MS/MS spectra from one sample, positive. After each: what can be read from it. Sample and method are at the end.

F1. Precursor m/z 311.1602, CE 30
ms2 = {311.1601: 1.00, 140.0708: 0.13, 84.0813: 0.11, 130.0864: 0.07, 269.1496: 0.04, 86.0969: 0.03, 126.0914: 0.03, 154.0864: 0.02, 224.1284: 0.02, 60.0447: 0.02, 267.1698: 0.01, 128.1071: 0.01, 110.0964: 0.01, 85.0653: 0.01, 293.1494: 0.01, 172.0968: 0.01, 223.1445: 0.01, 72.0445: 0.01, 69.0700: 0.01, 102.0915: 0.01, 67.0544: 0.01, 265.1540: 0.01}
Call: Likely formula C15H22N2O5 ([M+H]+, ion C15H23N2O5+). Class: Carboxylic acids and derivatives. Retention 269 s.
Peak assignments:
- 60.0447 = C2H6NO+
- 67.0544 = C5H7+
- 69.0700 = C5H9+
- 72.0445 = C3H6NO+
- 84.0813 = C5H10N+
- 85.0653 = C5H9O+
- 86.0969 = C5H12N+
- 102.0915 = C5H12NO+
- 110.0964 = C7H12N+
- 126.0914 = C7H12NO+ (C8H11NO4 lost)
- 128.1071 = C7H14NO+ (C8H9NO4 lost)
- 130.0864 = C6H12NO2+ (C9H11NO3 lost)
- 140.0708 = C7H10NO2+ (C8H13NO3 lost)
- 154.0864 = C8H12NO2+ (C7H11NO3 lost)
- 172.0968 = C8H14NO3+ (C7H9NO2 lost)
- 223.1445 = C12H19N2O2+ (C3H4O3 lost)
- 224.1284 = C12H18NO3+ (C3H5NO2 lost)
- 265.1540 = C14H21N2O3+ (CH2O2 lost)
- 267.1698 = C14H23N2O3+ (CO2 lost)
- 269.1496 = C13H21N2O4+ (C2H2O lost)
- 293.1494 = C15H21N2O4+ (H2O lost)
- 311.1601 = precursor
Ranked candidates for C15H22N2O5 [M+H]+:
- COc1cn(CCCCC(NC(C)=O)C(=O)O)c(C)cc1=O (in silico): 0.07
- CCc1c(O)c(=O)ccn1CCCCC(NC(C)=O)C(=O)O (in silico): 0.03
- none of these: 0.90

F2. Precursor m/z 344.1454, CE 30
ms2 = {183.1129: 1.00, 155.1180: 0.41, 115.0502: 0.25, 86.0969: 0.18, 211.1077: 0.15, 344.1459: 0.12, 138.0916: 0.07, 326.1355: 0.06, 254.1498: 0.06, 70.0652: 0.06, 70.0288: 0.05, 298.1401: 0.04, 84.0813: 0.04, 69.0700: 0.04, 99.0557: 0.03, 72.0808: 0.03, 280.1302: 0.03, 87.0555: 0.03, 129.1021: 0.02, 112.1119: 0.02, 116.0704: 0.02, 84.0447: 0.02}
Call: Ion formula C14H22N3O7+; adduct and structure open. Another ion of the same compound would help confirm this. Retention 270 s.
Peak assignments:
- 70.0288 = C3H4NO+
- 70.0652 = C4H8N+
- 86.0969 = C5H12N+
- 115.0502 = C4H7N2O2+
- 138.0916 = C8H12NO+
- 155.1180 = C8H15N2O+ (C6H7NO6 lost)
- 183.1129 = C9H15N2O2+ (C5H7NO5 lost)
- 211.1077 = C10H15N2O3+ (C4H7NO4 lost)
- 254.1498 = C12H20N3O3+ (C2H2O4 lost)
- 326.1355 = C14H20N3O6+ (H2O lost)
- 344.1459 = precursor

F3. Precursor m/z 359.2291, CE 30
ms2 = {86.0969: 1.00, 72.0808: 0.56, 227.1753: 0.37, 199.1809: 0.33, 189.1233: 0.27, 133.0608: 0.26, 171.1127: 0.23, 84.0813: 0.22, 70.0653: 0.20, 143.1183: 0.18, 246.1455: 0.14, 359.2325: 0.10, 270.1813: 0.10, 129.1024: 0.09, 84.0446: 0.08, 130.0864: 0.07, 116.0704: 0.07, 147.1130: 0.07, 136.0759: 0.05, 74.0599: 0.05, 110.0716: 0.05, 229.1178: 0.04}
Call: Likely formula C16H30N4O5 ([M+H]+, ion C16H31N4O5+). Retention 270 s.
Peak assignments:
- 70.0653 = C4H8N+
- 72.0808 = C4H10N+
- 74.0599 = C3H8NO+
- 84.0446 = C4H6NO+
- 84.0813 = C5H10N+
- 86.0969 = C5H12N+
- 110.0716 = C5H8N3+
- 116.0704 = C5H10NO2+
- 129.1024 = C6H13N2O+
- 130.0864 = C6H12NO2+
- 133.0608 = C4H9N2O3+
- 136.0759 = C8H10NO+
- 143.1183 = C7H15N2O+
- 147.1130 = C6H15N2O2+
- 171.1127 = C8H15N2O2+ (C8H16N2O3 lost)
- 189.1233 = C8H17N2O3+ (C8H14N2O2 lost)
- 199.1809 = C11H23N2O+ (C5H8N2O4 lost)
- 227.1753 = C12H23N2O2+ (C4H8N2O3 lost)
- 229.1178 = C10H17N2O4+ (C6H14N2O lost)
- 246.1455 = C10H20N3O4+ (C6H11NO lost)
- 270.1813 = C13H24N3O3+ (C3H7NO2 lost)
- 359.2325 = precursor

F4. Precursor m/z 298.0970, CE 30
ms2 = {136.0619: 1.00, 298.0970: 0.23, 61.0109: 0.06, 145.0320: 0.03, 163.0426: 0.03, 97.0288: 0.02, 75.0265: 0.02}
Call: Neutral formula C11H15N5O3S ([M+H]+); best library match 5'-methylthioadenosine, SMILES CSCC1OC(n2cnc3c(N)ncnc32)C(O)C1O. Retention 270 s.
Peak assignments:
- 61.0109 = C2H5S+
- 75.0265 = C3H7S+
- 97.0288 = C5H5O2+
- 136.0619 = C5H6N5+ protonated adenine
- 145.0320 = C6H9O2S+ (C5H7N5O lost)
- 163.0426 = C6H11O3S+ (piece *C1OC(CSC)C(O)C1O)
- 298.0970 = precursor

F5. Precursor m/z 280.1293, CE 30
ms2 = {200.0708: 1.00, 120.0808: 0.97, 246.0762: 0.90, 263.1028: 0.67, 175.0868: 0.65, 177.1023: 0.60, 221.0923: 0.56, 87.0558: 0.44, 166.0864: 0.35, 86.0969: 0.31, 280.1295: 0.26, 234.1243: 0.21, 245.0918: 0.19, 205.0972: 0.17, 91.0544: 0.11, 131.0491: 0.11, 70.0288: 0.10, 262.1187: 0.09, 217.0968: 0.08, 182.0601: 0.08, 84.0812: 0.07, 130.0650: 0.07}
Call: [M+H]+ of asparaginyl-phenylalanine (C13H17N3O4); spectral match. NC(=O)CC(N)C(=O)NC(Cc1ccccc1)C(=O)O. Retention 270 s.
Peak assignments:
- 70.0288 = C3H4NO+
- 84.0812 = C5H10N+ (C8H8N2O4 lost)
- 86.0969 = C5H12N+ (C8H6N2O4 lost)
- 87.0558 = C3H7N2O+ (C10H11NO3 lost)
- 91.0544 = C7H7+ benzyl/tropylium
- 120.0808 = C8H10N+ phenylalanine immonium
- 130.0650 = C9H8N+ (C4H10N2O4 lost)
- 131.0491 = C9H7O+ (C4H11N3O3 lost)
- 166.0864 = C9H12NO2+ (piece *NC(Cc1ccccc1)C(=O)O)
- 175.0868 = C10H11N2O+ (C3H7NO3 lost)
- 177.1023 = C10H13N2O+ (C3H5NO3 lost)
- 182.0601 = C12H8NO+ (CH10N2O3 lost)
- 200.0708 = C12H10NO2+ (CH8N2O2 lost)
- 217.0968 = C12H13N2O2+ (CH5NO2 lost)
- 221.0923 = C11H13N2O3+ (piece *C(N)C(=O)NC(Cc1ccccc1)C(=O)O)
- 234.1243 = C12H16N3O2+ (CH2O2 lost)
- 245.0918 = C13H13N2O3+ (H2O + NH3 lost)
- 262.1187 = C13H16N3O3+ (H2O lost)
- 263.1028 = C13H15N2O4+ (NH3 lost)
- 280.1295 = precursor

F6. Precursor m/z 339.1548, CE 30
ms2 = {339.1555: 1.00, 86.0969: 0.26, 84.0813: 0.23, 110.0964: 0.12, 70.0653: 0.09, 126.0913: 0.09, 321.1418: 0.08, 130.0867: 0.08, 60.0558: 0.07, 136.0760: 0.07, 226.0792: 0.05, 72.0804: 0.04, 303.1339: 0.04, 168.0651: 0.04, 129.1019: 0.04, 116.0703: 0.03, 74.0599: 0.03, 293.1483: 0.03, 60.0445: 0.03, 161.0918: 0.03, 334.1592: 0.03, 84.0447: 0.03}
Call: Ion formula probably C16H23N2O6+. Another ion of the same compound would help confirm this. Retention 271 s.
Peak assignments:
- 60.0445 = C2H6NO+
- 70.0653 = C4H8N+
- 72.0804 = C4H10N+
- 74.0599 = C3H8NO+
- 84.0447 = C4H6NO+
- 84.0813 = C5H10N+
- 86.0969 = C5H12N+
- 110.0964 = C7H12N+
- 116.0703 = C5H10NO2+
- 126.0913 = C7H12NO+
- 129.1019 = C6H13N2O+
- 130.0867 = C6H12NO2+
- 136.0760 = C8H10NO+
- 161.0918 = C6H13N2O3+ (C10H10O3 lost)
- 168.0651 = C8H10NO3+ (C8H13NO3 lost)
- 303.1339 = C16H19N2O4+ (2 H2O lost)
- 339.1555 = precursor

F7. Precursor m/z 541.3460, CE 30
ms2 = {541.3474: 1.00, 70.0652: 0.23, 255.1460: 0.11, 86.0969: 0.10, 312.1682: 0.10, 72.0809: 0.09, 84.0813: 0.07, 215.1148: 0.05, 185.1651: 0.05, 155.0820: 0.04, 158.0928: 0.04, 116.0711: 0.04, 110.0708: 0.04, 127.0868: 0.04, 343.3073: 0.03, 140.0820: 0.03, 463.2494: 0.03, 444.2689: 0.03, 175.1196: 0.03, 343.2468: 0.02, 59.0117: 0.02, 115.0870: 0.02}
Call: Likely formula C24H44N8O6 ([M+H]+, ion C24H45N8O6+). Class: Polypeptides. Retention 271 s.
Peak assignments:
- 70.0652 = C4H8N+
- 72.0809 = C4H10N+
- 84.0813 = C5H10N+
- 86.0969 = C5H12N+
- 110.0708 = C5H8N3+
- 115.0870 = C5H11N2O+
- 116.0711 = C5H10NO2+
- 127.0868 = C6H11N2O+
- 140.0820 = C6H10N3O+
- 155.0820 = C7H11N2O2+
- 158.0928 = C6H12N3O2+
- 175.1196 = C6H15N4O2+
- 185.1651 = C10H21N2O+
- 215.1148 = C8H15N4O3+
- 255.1460 = C11H19N4O3+
- 312.1682 = C15H24N2O5+•
- 343.3073 = C18H39N4O2+ (C6H6N4O4 lost)
- 444.2689 = C19H36N6O6+•
- 541.3474 = precursor

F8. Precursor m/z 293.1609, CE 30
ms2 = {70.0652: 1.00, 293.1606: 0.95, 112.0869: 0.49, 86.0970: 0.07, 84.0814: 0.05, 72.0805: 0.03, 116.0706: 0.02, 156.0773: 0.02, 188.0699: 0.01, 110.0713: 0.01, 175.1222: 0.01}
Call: Ion formula probably C14H21N4O3+. Retention 272 s.
Peak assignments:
- 70.0652 = C4H8N+
- 84.0814 = C5H10N+
- 86.0970 = C5H12N+
- 112.0869 = C5H10N3+ (C9H11NO3 lost)
- 293.1606 = precursor

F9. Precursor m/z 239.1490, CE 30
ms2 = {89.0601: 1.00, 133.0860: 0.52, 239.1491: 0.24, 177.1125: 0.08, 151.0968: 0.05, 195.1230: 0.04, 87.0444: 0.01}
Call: Ion formula C10H23O6+; adduct and structure open. Retention 275 s.
Peak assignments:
- 89.0601 = C4H9O2+ (C6H14O4 lost)
- 133.0860 = C6H13O3+ (C4H10O3 lost)
- 151.0968 = C6H15O4+ (C4H8O2 lost)
- 177.1125 = C8H17O4+ (C2H6O2 lost)
- 239.1491 = precursor

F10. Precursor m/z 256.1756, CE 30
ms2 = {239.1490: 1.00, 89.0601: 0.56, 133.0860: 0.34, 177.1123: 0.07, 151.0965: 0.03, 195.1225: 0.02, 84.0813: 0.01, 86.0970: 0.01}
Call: [M+NH4]+ of C10H22O6: pentaethylene glycol, OCCOCCOCCOCCOCCO. Retention 275 s.
Peak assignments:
- 89.0601 = C4H9O2+ (piece *CCOCCO)
- 133.0860 = C6H13O3+ (piece *CCOCCOCCO)
- 177.1123 = C8H17O4+ (piece *CCOCCOCCOCCO)
- 239.1490 = C10H23O6+ (NH3 lost)
Ranked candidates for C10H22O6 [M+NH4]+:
- pentaethylene glycol, OCCOCCOCCOCCOCCO: 0.91
- none of these: 0.09

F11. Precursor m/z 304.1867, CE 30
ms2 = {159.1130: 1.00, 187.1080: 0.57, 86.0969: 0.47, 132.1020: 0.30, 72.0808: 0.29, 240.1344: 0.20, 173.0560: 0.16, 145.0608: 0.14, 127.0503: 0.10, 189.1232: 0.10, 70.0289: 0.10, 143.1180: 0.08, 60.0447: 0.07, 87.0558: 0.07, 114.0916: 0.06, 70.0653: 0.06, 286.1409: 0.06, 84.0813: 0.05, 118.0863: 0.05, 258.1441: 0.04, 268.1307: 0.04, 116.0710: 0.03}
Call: Likely formula C13H25N3O5 ([M+H]+, ion C13H26N3O5+). Retention 275 s.
Peak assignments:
- 60.0447 = C2H6NO+
- 70.0289 = C3H4NO+
- 70.0653 = C4H8N+
- 72.0808 = C4H10N+
- 84.0813 = C5H10N+
- 86.0969 = C5H12N+
- 87.0558 = C3H7N2O+
- 114.0916 = C6H12NO+ (C7H14N2O4 lost)
- 118.0863 = C5H12NO2+ (C8H14N2O3 lost)
- 127.0503 = C5H7N2O2+ (C8H19NO3 lost)
- 132.1020 = C6H14NO2+ (C7H12N2O3 lost)
- 143.1180 = C7H15N2O+ (C6H11NO4 lost)
- 145.0608 = C5H9N2O3+ (C8H17NO2 lost)
- 159.1130 = C7H15N2O2+ (C6H11NO3 lost)
- 173.0560 = C6H9N2O4+ (C7H17NO lost)
- 187.1080 = C8H15N2O3+ (C5H11NO2 lost)
- 189.1232 = C8H17N2O3+ (C5H9NO2 lost)
- 240.1344 = C11H18N3O3+ (C2H8O2 lost)
Ranked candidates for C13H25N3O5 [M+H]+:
- Ser-Val-Val, CC(C)C(NC(=O)C(NC(=O)C(N)CO)C(C)C)C(=O)O: 0.32
- none of these: 0.68

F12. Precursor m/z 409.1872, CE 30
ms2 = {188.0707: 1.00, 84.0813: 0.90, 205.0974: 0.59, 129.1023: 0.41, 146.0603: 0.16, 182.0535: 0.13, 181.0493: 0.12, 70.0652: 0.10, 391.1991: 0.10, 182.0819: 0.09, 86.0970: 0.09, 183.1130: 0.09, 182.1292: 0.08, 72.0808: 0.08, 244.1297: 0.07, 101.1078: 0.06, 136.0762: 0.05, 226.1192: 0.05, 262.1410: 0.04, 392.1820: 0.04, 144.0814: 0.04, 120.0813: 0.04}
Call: Ion formula C22H25N4O4+; adduct and structure open. Retention 275 s.
Peak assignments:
- 70.0652 = C4H8N+
- 72.0808 = C4H10N+
- 84.0813 = C5H10N+
- 86.0970 = C5H12N+
- 101.1078 = C5H13N2+
- 120.0813 = C8H10N+
- 129.1023 = C6H13N2O+
- 136.0762 = C8H10NO+
- 144.0814 = C10H10N+
- 146.0603 = C9H8NO+
- 181.0493 = C9H9O4+
- 182.0819 = C9H12NO3+
- 182.1292 = C9H16N3O+
- 183.1130 = C9H15N2O2+
- 188.0707 = C11H10NO2+
- 205.0974 = C11H13N2O2+
- 226.1192 = C10H16N3O3+ (C12H9NO lost)
- 244.1297 = C10H18N3O4+ (C12H7N lost)

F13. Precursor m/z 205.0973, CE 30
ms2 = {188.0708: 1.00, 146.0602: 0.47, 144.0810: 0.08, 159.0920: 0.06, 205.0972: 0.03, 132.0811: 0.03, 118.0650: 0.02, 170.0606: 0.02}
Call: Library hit: Tryptophan; C11H12N2O2; [M+H]+; NC(Cc1c[nH]c2ccccc12)C(=O)O. Ambiguous: O=C(O)CNCc1c[nH]c2ccccc12 fits too. Retention 276 s.
Peak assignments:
- 118.0650 = C8H8N+ (C3H5NO2 lost)
- 132.0811 = C9H10N+ (C2H3NO2 lost)
- 144.0810 = C10H10N+ (CH3NO2 lost)
- 146.0602 = C9H8NO+ (C2H5NO lost)
- 159.0920 = C10H11N2+ (CH2O2 lost)
- 170.0606 = C11H8NO+ (H2O + NH3 lost)
- 188.0708 = C11H10NO2+ (NH3 lost)
- 205.0972 = precursor

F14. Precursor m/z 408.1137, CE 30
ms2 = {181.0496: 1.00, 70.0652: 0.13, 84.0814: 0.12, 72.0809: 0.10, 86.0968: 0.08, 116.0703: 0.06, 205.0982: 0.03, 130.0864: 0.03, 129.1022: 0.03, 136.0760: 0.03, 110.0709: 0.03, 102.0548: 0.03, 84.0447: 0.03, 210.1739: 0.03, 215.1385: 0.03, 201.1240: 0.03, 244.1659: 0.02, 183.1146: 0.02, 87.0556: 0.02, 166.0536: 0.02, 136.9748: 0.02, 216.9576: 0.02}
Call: Likely formula C15H18O12 ([M+NH4]+, ion C15H22NO12+). Retention 276 s.
Peak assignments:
- 181.0496 = C9H9O4+
Ranked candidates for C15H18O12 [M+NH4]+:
- COc1cc(C(=O)OC(C(=O)O)C(O)C(O)C(O)C(=O)O)cc(OC)c1O (in silico): 0.20
- none of these: 0.80

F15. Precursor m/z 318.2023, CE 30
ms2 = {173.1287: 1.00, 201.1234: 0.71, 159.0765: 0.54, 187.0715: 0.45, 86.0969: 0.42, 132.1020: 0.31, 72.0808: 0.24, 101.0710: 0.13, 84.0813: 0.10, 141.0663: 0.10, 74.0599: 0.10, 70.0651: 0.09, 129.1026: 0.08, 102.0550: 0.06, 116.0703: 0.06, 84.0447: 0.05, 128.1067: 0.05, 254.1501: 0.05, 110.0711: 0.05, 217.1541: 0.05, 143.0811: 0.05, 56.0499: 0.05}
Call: Likely formula C14H27N3O5 ([M+H]+, ion C14H28N3O5+). Retention 277 s.
Peak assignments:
- 56.0499 = C3H6N+
- 70.0651 = C4H8N+
- 72.0808 = C4H10N+
- 74.0599 = C3H8NO+
- 84.0447 = C4H6NO+
- 84.0813 = C5H10N+
- 86.0969 = C5H12N+
- 101.0710 = C4H9N2O+
- 102.0550 = C4H8NO2+
- 110.0711 = C5H8N3+
- 116.0703 = C5H10NO2+
- 128.1067 = C7H14NO+ (C7H14N2O4 lost)
- 129.1026 = C6H13N2O+ (C8H15NO4 lost)
- 132.1020 = C6H14NO2+ (C8H14N2O3 lost)
- 141.0663 = C6H9N2O2+ (C8H19NO3 lost)
- 143.0811 = C6H11N2O2+ (C8H17NO3 lost)
- 159.0765 = C6H11N2O3+ (C8H17NO2 lost)
- 173.1287 = C8H17N2O2+ (C6H11NO3 lost)
- 187.0715 = C7H11N2O4+ (C7H17NO lost)
- 201.1234 = C9H17N2O3+ (C5H11NO2 lost)
- 217.1541 = C10H21N2O3+ (C4H7NO2 lost)
- 254.1501 = C12H20N3O3+ (C2H8O2 lost)
Ranked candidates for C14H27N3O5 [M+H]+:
- Thr-Val-Val, CC(C)C(NC(=O)C(NC(=O)C(N)C(C)O)C(C)C)C(=O)O: 0.15
- Ser-Leu-Val, CC(C)CC(NC(=O)C(N)CO)C(=O)NC(C(=O)O)C(C)C: 0.03
- none of these: 0.82

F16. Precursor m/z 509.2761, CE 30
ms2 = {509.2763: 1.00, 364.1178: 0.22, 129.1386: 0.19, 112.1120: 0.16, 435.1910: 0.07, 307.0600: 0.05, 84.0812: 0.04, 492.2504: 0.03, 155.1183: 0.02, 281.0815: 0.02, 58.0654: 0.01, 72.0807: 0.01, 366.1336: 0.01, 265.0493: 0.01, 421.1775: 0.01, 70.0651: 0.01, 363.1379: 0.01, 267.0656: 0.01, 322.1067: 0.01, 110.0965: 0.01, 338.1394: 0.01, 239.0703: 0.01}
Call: Likely formula C28H36N4O5 ([M+H]+, ion C28H37N4O5+). Retention 279 s.
Peak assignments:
- 58.0654 = C3H8N+
- 70.0651 = C4H8N+
- 72.0807 = C4H10N+
- 84.0812 = C5H10N+
- 112.1120 = C7H14N+
- 129.1386 = C7H17N2+
- 155.1183 = C8H15N2O+
- 265.0493 = C16H9O4+
- 267.0656 = C16H11O4+
- 281.0815 = C17H13O4+
- 307.0600 = C18H11O5+
- 364.1178 = C21H18NO5+ (C7H19N3 lost)
- 366.1336 = C21H20NO5+ (C7H17N3 lost)
- 421.1775 = C24H25N2O5+ (C4H12N2 lost)
- 435.1910 = C25H27N2O5+ (C3H10N2 lost)
- 492.2504 = C28H34N3O5+ (NH3 lost)
- 509.2763 = precursor

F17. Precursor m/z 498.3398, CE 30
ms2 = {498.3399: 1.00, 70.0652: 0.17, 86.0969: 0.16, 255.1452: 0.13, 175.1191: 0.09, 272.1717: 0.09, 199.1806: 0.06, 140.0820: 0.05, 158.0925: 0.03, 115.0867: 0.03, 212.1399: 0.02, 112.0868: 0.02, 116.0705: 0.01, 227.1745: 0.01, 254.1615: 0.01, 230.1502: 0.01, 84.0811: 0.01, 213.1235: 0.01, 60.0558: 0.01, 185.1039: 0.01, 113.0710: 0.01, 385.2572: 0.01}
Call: Likely formula C23H43N7O5 ([M+H]+, ion C23H44N7O5+). Retention 279 s.
Peak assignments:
- 70.0652 = C4H8N+
- 84.0811 = C5H10N+
- 86.0969 = C5H12N+
- 112.0868 = C5H10N3+
- 115.0867 = C5H11N2O+
- 116.0705 = C5H10NO2+
- 140.0820 = C6H10N3O+
- 158.0925 = C6H12N3O2+
- 175.1191 = C6H15N4O2+
- 199.1806 = C11H23N2O+
- 212.1399 = C10H18N3O2+
- 213.1235 = C10H17N2O3+
- 230.1502 = C10H20N3O3+
- 254.1615 = C11H20N5O2+
- 255.1452 = C11H19N4O3+
- 272.1717 = C11H22N5O3+
- 498.3399 = precursor
Ranked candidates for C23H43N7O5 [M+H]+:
- CCC(C)C(N)C(=O)NC(C(=O)N1CCCC1C(=O)NC(CCCNC(=N)N)C(=O)O)C(C)CC (in silico): 0.06
- CCC(C)C(NC(=O)C(N)CC(C)C)C(=O)N1CCCC1C(=O)NC(CCCNC(=N)N)C(=O)O (in silico): 0.04
- CCC(C)C(N)C(=O)NC(CC(C)C)C(=O)N1CCCC1C(=O)NC(CCCNC(=N)N)C(=O)O (in silico): 0.04
- none of these: 0.86

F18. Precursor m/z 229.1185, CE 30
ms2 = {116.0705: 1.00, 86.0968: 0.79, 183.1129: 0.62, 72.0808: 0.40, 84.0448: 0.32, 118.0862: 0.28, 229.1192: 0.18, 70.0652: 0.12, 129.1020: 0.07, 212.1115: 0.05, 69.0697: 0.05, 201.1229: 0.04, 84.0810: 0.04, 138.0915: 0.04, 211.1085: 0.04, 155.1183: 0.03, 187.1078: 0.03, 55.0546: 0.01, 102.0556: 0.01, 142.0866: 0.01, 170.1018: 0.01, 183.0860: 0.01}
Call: Ion formula C10H17N2O4+; adduct and structure open. Retention 279 s.
Peak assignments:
- 69.0697 = C5H9+ (C5H8N2O4 lost)
- 70.0652 = C4H8N+ (C6H9NO4 lost)
- 72.0808 = C4H10N+ (C6H7NO4 lost)
- 84.0448 = C4H6NO+ (C6H11NO3 lost)
- 84.0810 = C5H10N+ (C5H7NO4 lost)
- 86.0968 = C5H12N+ (C5H5NO4 lost)
- 116.0705 = C5H10NO2+ (C5H7NO2 lost)
- 118.0862 = C5H12NO2+ (C5H5NO2 lost)
- 129.1020 = C6H13N2O+ (C4H4O3 lost)
- 183.1129 = C9H15N2O2+ (CH2O2 lost)
- 201.1229 = C9H17N2O3+ (CO lost)
- 229.1192 = precursor

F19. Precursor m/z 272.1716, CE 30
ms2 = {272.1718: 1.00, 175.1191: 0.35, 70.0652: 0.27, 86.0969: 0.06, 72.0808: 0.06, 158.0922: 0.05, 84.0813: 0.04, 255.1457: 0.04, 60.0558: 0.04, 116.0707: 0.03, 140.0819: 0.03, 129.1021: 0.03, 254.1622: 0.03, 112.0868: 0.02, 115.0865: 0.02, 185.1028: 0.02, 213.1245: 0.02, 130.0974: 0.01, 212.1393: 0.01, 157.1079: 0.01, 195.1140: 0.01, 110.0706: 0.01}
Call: Level 3: C11H21N5O3 | [M+H]+ | Prolylarginine or isomer | N=C(N)NCCCC(NC(=O)C1CCCN1)C(=O)O. Retention 280 s.
Peak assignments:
- 70.0652 = C4H8N+
- 72.0808 = C4H10N+
- 84.0813 = C5H10N+ (C6H12N4O3 lost)
- 110.0706 = C5H8N3+ (C6H14N2O3 lost)
- 112.0868 = C5H10N3+ (C6H12N2O3 lost)
- 115.0865 = C5H11N2O+ (C6H11N3O2 lost)
- 116.0707 = C5H10NO2+ (C6H12N4O lost)
- 140.0819 = C6H10N3O+ (C5H12N2O2 lost)
- 157.1079 = C6H13N4O+ (C5H9NO2 lost)
- 158.0922 = C6H12N3O2+ (C5H10N2O lost)
- 175.1191 = C6H15N4O2+ (C5H7NO lost)
- 213.1245 = C10H17N2O3+ (CH5N3 lost)
- 254.1622 = C11H20N5O2+ (H2O lost)
- 255.1457 = C11H19N4O3+ (NH3 lost)
- 272.1718 = precursor

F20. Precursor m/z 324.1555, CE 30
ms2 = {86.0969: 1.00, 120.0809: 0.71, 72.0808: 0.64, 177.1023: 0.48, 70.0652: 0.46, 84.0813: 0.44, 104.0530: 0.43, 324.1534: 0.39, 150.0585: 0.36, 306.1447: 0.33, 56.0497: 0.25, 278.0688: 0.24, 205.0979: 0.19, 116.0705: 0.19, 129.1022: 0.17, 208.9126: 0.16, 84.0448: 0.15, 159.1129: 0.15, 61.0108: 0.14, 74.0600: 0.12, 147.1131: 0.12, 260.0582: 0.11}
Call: Likely formula C15H21N3O5 ([M+H]+, ion C15H22N3O5+). Retention 280 s.
Peak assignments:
- 56.0497 = C3H6N+
- 70.0652 = C4H8N+
- 72.0808 = C4H10N+
- 74.0600 = C3H8NO+
- 84.0448 = C4H6NO+
- 84.0813 = C5H10N+
- 86.0969 = C5H12N+
- 116.0705 = C5H10NO2+
- 120.0809 = C8H10N+
- 129.1022 = C6H13N2O+ (C9H9NO4 lost)
- 147.1131 = C6H15N2O2+ (C9H7NO3 lost)
- 159.1129 = C7H15N2O2+ (C8H7NO3 lost)
- 177.1023 = C10H13N2O+ (C5H9NO4 lost)
- 205.0979 = C11H13N2O2+ (C4H9NO3 lost)
- 306.1447 = C15H20N3O4+ (H2O lost)
- 324.1534 = precursor

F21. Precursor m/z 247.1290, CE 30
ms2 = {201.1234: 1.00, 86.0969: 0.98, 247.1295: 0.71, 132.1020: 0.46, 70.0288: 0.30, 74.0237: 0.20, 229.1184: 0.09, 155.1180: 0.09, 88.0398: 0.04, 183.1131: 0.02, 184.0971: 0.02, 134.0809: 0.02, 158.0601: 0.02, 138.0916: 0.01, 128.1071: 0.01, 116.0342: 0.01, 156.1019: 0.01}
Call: Ion formula C10H19N2O5+; adduct and structure open. Retention 282 s.
Peak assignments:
- 70.0288 = C3H4NO+ (C7H15NO4 lost)
- 74.0237 = C2H4NO2+ (C8H15NO3 lost)
- 86.0969 = C5H12N+ (C5H7NO5 lost)
- 88.0398 = C3H6NO2+ (C7H13NO3 lost)
- 132.1020 = C6H14NO2+ (C4H5NO3 lost)
- 155.1180 = C8H15N2O+ (C2H4O4 lost)
- 201.1234 = C9H17N2O3+ (CH2O2 lost)
- 229.1184 = C10H17N2O4+ (H2O lost)
- 247.1295 = precursor

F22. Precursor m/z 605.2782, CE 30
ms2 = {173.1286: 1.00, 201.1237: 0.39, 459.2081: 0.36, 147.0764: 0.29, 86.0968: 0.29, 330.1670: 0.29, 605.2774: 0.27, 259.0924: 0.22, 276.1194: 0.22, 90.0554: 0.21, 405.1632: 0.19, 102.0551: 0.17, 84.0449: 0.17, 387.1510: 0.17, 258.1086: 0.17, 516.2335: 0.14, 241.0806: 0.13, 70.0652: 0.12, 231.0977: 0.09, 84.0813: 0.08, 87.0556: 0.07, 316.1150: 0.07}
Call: Likely formula C24H40N6O12 ([M+H]+, ion C24H41N6O12+). Retention 282 s.
Peak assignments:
- 70.0652 = C4H8N+
- 84.0449 = C4H6NO+
- 84.0813 = C5H10N+
- 86.0968 = C5H12N+
- 87.0556 = C3H7N2O+
- 90.0554 = C3H8NO2+
- 102.0551 = C4H8NO2+
- 147.0764 = C5H11N2O3+
- 173.1286 = C8H17N2O2+
- 201.1237 = C9H17N2O3+
- 231.0977 = C9H15N2O5+
- 241.0806 = C8H11N5O4+•
- 258.1086 = C10H16N3O5+
- 259.0924 = C10H15N2O6+
- 276.1194 = C10H18N3O6+
- 316.1150 = C12H18N3O7+
- 330.1670 = C14H24N3O6+
- 459.2081 = C19H31N4O9+ (C5H10N2O3 lost)
- 605.2774 = precursor

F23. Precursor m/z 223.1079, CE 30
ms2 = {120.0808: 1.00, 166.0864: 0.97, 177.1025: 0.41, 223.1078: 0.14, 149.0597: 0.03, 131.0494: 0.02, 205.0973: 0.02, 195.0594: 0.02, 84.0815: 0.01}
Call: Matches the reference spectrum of Glycyl-L-phenylalanine. Formula C11H14N2O3, ion [M+H]+, structure NCC(=O)NC(Cc1ccccc1)C(=O)O. Retention 283 s.
Peak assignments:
- 120.0808 = C8H10N+ phenylalanine immonium
- 131.0494 = C9H7O+ (C2H8N2O2 lost)
- 149.0597 = C9H9O2+ (piece *C(Cc1ccccc1)C(=O)O)
- 166.0864 = C9H12NO2+ (piece *NC(Cc1ccccc1)C(=O)O)
- 177.1025 = C10H13N2O+ (CH2O2 lost)
- 205.0973 = C11H13N2O2+ (H2O lost)
- 223.1078 = precursor

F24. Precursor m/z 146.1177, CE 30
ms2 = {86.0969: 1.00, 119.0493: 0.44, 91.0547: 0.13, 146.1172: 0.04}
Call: Ion formula C7H16NO2+; adduct and structure open. Retention 285 s.
Peak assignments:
- 86.0969 = C5H12N+ (C2H4O2 lost)
- 146.1172 = precursor

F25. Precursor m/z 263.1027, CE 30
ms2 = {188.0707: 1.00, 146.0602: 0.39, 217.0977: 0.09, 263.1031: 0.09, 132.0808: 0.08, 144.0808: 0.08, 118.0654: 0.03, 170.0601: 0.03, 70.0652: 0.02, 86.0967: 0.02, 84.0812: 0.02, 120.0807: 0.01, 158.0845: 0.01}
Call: Likely formula C13H14N2O4 ([M+H]+, ion C13H15N2O4+). Class: Indoles and derivatives. Retention 285 s.
Peak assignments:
- 132.0808 = C9H10N+ (C4H5NO4 lost)
- 144.0808 = C10H10N+ (C3H5NO4 lost)
- 146.0602 = C9H8NO+ (C4H7NO3 lost)
- 188.0707 = C11H10NO2+ (C2H5NO2 lost)
- 217.0977 = C12H13N2O2+ (CH2O2 lost)
- 263.1031 = precursor
Ranked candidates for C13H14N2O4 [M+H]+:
- Konbamidin, O=C(O)CNC(Cc1c[nH]c2ccccc12)C(=O)O: 0.30
- none of these: 0.70

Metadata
MS platform: Thermo Q Exactive Orbitrap
Study design: Mouse intestinal contents were profiled by untargeted metabolomics to see how enterotoxigenic Bacteroides fragilis and its toxin BFT change the gut metabolome.
Sample metadata: run type: pooled QC; chromatography: Reversed phase; Thermo Hypersil GOLD aQ (100 x 2.1mm,1.9um); material: Feces
Title: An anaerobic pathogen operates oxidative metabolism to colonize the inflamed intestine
